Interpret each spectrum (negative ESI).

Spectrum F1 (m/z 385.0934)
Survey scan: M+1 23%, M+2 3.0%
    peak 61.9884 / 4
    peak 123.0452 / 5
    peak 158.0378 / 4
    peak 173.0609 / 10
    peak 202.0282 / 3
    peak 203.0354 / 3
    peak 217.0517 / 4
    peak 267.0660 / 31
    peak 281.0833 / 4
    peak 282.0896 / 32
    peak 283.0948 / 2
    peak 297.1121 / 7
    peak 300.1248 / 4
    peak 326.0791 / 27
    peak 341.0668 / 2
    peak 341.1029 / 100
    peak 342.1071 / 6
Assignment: Fragment formulas: 341.1029 C19H17O6-, 267.0660 C16H11O4-, 173.0609 C11H9O2-. Likely formula C20H18O8 ([M-H]-, ion C20H17O8-). RT 7.4 min. Energy setting: 30.
Structure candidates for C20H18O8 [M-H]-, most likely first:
- COc1cc(C2c3cc(O)c(OC)cc3C=C(C(=O)O)C2C(=O)O)ccc1O 0.08
- COc1cc(C=C(C(=O)O)c2c(C=CC(=O)O)ccc(OC)c2O)ccc1O 0.03
- COc1cc(C=C(C(=O)O)C(=Cc2ccc(O)c(OC)c2)C(=O)O)ccc1O 0.03
- something else 0.86

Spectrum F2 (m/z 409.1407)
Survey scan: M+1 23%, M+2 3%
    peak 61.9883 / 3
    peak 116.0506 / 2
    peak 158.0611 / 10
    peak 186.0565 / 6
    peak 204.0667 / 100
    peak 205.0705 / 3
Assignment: Fragment formulas: 204.0667 C11H10NO3-, 186.0565 C11H8NO2-, 158.0611 C10H8NO-. Composition C22H21N2O6-; not identified further. Class: Indoles and derivatives. RT 7.5 min. Energy setting: 30.

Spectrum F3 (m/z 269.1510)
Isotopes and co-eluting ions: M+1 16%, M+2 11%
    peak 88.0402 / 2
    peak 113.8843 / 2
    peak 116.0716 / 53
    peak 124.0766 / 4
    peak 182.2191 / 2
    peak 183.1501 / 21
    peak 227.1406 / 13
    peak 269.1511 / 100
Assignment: Assigned ions: 227.1406 C11H19N2O3-, 183.1501 C10H19N2O-, 124.0766 C7H10NO-, 116.0716 C5H10NO2-. Likely formula C13H22N2O4 ([M-H]-, ion C13H21N2O4-). Class: Carboxylic acids and derivatives. RT 7.5 min. Energy setting: 30.

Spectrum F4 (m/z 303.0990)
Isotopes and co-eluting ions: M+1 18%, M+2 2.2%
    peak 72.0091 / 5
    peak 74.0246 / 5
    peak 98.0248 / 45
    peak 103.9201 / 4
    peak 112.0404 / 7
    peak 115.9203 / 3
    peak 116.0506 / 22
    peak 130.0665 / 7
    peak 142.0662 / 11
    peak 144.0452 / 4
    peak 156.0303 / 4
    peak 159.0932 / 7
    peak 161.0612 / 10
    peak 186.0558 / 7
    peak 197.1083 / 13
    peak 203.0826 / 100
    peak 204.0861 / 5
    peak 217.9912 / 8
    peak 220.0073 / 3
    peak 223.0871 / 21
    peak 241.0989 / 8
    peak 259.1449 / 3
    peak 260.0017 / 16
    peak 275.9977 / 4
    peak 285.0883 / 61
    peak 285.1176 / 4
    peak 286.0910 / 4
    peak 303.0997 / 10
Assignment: The precursor loses H2O (water) to 285.0883. Neutral formula C15H16N2O5 ([M-H]-); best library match 2-(3-carboxypropanoylamino)-3-indol-3-ylpropanoic acid, SMILES O=C(O)CCC(O)=NC(Cc1c[nH]c2ccccc12)C(=O)O. Belongs to Organic acids and derivatives / Carboxylic acids and derivatives. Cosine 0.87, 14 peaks. RT 7.5 min. Energy setting: 30.

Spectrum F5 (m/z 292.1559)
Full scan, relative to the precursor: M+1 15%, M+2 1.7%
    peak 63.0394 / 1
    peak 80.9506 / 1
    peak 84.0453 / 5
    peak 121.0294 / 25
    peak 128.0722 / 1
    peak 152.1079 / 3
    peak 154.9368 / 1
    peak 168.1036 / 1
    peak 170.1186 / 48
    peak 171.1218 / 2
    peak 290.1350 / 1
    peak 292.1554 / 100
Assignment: Fragment formulas: 170.1186 C9H16NO2-, 152.1079 C9H14NO-, 121.0294 C7H5O2-, 84.0453 C4H6NO-. Composition C16H22NO4-; not identified further. RT 7.5 min. Energy setting: 30.

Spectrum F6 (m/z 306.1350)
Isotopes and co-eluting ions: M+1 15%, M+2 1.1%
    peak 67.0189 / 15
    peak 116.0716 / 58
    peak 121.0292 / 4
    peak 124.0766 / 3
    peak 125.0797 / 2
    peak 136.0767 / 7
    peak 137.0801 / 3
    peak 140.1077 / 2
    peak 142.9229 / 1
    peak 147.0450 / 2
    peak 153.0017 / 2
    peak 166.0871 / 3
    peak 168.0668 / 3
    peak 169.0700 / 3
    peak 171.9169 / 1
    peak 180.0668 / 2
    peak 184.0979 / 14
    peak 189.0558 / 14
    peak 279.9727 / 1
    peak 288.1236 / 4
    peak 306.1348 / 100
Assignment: Main product ions: 189.0558 C11H9O3-, 184.0979 C9H14NO3-, 116.0716 C5H10NO2-, 67.0189 C4H3O-. Composition C16H20NO5-; not identified further. Class: Carboxylic acids and derivatives. RT 7.5 min. Energy setting: 30.

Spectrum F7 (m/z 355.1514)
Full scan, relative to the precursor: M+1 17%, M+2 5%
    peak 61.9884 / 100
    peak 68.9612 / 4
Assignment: Ion formula probably C16H23N2O7-. RT 7.6 min. Energy setting: 30.

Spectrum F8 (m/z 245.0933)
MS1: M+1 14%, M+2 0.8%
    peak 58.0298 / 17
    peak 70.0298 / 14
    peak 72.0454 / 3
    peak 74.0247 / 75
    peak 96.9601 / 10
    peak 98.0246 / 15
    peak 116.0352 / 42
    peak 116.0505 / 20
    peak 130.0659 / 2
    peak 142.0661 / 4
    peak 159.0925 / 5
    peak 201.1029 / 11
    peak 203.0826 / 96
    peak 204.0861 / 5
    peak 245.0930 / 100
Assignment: Peaks explained: 203.0826 C11H11N2O2-, 116.0352 C4H6NO3-, 74.0247 C2H4NO2-. C13H14N2O3, seen as [M-H]-. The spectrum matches N-Acetyltryptophan, c1cccc2c(CC(NC(C)=O)C(=O)O)c[nH]c12 (MSI level 2). Compound class: Carboxylic acids and derivatives. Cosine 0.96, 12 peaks. RT 7.6 min. Energy setting: 30.

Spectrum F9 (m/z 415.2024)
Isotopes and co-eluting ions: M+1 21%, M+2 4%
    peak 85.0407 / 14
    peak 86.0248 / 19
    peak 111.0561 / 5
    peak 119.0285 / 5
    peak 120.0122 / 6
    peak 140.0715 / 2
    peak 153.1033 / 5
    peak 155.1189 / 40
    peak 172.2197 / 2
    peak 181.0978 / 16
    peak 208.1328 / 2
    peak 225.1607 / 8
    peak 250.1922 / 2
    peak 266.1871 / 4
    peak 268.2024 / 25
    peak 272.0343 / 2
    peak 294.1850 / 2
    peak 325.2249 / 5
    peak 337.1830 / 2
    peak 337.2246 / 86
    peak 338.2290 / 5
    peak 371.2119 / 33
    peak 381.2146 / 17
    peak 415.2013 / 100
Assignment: Likely formula C18H32N4O5S ([M-H]-, ion C18H31N4O5S-). Class: Polypeptides. RT 7.6 min. Energy setting: 30.

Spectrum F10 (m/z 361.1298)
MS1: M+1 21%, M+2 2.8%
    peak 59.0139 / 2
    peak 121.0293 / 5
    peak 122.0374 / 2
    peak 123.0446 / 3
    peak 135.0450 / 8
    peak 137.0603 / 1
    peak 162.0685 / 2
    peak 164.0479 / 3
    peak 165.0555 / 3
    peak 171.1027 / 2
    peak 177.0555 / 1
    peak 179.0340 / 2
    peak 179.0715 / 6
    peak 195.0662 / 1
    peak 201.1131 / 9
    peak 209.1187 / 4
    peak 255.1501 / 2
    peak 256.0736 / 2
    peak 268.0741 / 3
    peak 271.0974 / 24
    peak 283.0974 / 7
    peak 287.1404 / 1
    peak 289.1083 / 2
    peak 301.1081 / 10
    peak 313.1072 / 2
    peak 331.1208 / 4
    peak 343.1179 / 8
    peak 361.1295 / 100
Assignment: Fragments: 301.1081 C17H17O5-, 271.0974 C16H15O4-. Composition C19H21O7-; not identified further. RT 7.6 min. Energy setting: 30.

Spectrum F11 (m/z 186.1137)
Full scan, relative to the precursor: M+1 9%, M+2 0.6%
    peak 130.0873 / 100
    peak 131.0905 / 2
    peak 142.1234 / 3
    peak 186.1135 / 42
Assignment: Likely formula C9H17NO3 ([M-H]-, ion C9H16NO3-). Class: Carboxylic acids and derivatives. RT 7.7 min. Energy setting: 30.

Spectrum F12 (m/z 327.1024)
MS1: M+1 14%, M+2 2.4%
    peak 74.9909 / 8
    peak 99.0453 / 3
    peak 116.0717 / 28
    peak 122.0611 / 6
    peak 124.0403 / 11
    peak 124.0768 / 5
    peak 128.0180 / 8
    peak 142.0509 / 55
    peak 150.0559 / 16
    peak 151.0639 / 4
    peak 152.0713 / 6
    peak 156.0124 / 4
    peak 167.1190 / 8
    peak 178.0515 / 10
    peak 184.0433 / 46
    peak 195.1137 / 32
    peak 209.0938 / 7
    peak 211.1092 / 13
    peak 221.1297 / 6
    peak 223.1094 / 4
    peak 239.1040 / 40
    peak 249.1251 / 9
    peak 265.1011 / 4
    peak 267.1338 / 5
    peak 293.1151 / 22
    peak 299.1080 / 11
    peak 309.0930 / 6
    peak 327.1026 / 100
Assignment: Fragment formulas: 184.0433 C8H10NO2S-, 142.0509 C6H8NO3-. Likely formula C14H20N2O5S ([M-H]-, ion C14H19N2O5S-). Class: Carboxylic acids and derivatives. RT 7.7 min. Energy setting: 30.

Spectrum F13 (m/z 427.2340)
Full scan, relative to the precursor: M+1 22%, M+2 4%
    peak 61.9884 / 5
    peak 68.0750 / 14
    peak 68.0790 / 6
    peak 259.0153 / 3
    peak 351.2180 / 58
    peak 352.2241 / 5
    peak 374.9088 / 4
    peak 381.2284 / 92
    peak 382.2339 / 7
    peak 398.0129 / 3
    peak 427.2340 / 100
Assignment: Fragment formulas: 381.2284 C21H33O6-, 351.2180 C20H31O5-. Composition C22H35O8-; not identified further. Class: Steroids and steroid derivatives. RT 7.7 min. Energy setting: 30.

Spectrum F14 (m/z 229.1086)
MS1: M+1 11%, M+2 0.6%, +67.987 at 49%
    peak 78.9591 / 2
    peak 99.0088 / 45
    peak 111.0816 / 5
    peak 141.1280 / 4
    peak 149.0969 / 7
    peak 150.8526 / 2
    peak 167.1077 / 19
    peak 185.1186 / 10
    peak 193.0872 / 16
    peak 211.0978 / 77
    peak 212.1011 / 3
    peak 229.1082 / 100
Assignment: Peaks explained: 211.0978 C11H15O4-, 193.0872 C11H13O3-, 185.1186 C10H17O3-, 167.1077 C10H15O2-, 149.0969 C10H13O-, 99.0088 C4H3O3-. Likely formula C11H18O5 ([M-H]-, ion C11H17O5-). Class: Keto acids and derivatives. RT 7.7 min. Energy setting: 30.
Structure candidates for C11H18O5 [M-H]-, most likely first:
- 4-oxoundecanedioic acid, O=C(O)CCCCCCC(=O)CCC(=O)O (in silico) 0.19
- something else 0.81

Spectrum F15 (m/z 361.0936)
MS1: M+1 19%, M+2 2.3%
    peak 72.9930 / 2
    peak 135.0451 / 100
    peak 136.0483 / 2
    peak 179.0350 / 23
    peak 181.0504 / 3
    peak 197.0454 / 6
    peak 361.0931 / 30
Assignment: Peaks explained: 197.0454 C9H9O5-, 179.0350 C9H7O4-, 135.0451 C8H7O2-. Likely formula C18H18O8 ([M-H]-, ion C18H17O8-). RT 7.7 min. Energy setting: 30.

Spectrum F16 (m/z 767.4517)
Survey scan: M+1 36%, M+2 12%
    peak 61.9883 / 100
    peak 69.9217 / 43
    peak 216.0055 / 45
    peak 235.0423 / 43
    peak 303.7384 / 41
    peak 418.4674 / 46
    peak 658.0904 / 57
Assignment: No confident match or formula. RT 7.7 min. Energy setting: 30.

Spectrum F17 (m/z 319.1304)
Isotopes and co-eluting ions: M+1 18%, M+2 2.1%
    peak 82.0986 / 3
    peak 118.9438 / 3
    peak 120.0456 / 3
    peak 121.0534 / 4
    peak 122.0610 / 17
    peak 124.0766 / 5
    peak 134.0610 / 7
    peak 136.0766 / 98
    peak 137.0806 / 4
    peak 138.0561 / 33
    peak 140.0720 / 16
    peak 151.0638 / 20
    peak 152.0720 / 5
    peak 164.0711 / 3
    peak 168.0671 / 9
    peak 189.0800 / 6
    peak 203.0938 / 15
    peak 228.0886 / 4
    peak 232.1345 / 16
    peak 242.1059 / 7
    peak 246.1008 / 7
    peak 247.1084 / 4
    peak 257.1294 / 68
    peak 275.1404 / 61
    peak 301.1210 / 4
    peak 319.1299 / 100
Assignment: Likely formula C16H20N2O5 ([M-H]-, ion C16H19N2O5-). RT 7.8 min. Energy setting: 30.

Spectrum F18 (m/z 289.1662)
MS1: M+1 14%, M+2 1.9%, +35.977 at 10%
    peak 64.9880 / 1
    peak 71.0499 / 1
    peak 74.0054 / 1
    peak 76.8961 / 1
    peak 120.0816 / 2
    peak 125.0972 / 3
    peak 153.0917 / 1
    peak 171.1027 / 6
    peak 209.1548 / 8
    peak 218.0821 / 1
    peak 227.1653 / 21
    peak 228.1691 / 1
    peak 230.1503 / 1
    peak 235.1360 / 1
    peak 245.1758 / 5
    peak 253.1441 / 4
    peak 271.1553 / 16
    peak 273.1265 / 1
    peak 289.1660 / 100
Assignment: Peaks explained: 271.1553 C14H23O5-, 227.1653 C13H23O3-. Likely formula C14H26O6 ([M-H]-, ion C14H25O6-). Class: Fatty Acyls. RT 7.9 min. Energy setting: 30.
Structure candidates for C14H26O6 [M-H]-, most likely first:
- 5,6-dihydroxytetradecanedioic acid, O=C(O)CCCCCCCC(O)C(O)CCCC(=O)O 0.43
- something else 0.57

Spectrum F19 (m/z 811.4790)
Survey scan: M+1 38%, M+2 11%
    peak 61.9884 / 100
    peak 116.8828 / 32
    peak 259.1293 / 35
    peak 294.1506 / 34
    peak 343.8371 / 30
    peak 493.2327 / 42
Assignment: No annotation. RT 7.9 min. Energy setting: 30.

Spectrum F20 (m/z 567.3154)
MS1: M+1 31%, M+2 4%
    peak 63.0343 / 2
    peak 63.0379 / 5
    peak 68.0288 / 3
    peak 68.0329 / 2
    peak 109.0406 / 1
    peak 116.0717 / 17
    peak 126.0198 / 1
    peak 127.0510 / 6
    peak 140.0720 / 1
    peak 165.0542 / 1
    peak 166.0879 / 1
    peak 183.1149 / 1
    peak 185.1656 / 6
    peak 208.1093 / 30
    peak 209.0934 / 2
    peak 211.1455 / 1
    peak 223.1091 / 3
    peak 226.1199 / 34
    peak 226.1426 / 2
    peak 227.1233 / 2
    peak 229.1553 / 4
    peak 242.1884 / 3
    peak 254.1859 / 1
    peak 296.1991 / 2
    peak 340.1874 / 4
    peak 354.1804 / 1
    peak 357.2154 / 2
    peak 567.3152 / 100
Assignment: Assigned ions: 226.1199 C10H16N3O3-, 208.1093 C10H14N3O2-, 116.0717 C5H10NO2-. Likely formula C26H44N6O8 ([M-H]-, ion C26H43N6O8-). Class: Polypeptides. RT 7.9 min. Energy setting: 30.

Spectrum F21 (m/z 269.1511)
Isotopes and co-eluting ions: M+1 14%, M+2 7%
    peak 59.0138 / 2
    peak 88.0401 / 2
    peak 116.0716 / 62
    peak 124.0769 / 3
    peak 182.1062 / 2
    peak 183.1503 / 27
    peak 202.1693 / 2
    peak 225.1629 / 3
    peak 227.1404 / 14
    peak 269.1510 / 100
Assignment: Fragment formulas: 227.1404 C11H19N2O3-, 183.1503 C10H19N2O-, 124.0769 C7H10NO-, 116.0716 C5H10NO2-. Likely formula C13H22N2O4 ([M-H]-, ion C13H21N2O4-). Class: Carboxylic acids and derivatives. RT 7.9 min. Energy setting: 30.

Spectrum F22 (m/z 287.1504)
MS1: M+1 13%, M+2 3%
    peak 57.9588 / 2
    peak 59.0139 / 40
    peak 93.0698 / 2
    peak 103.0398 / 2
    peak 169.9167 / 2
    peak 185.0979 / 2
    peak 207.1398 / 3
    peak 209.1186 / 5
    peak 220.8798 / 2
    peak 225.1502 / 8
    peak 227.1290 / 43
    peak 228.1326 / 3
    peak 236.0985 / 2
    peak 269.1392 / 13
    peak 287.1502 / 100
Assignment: Assigned ions: 269.1392 C14H21O5-, 227.1290 C12H19O4-, 225.1502 C13H21O3-, 209.1186 C12H17O3-, 207.1398 C13H19O2-, 59.0139 C2H3O2-. Composition C14H23O6-; not identified further. RT 8.0 min. Energy setting: 30.

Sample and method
Acquired on: Thermo Scientific Q Exactive Plus
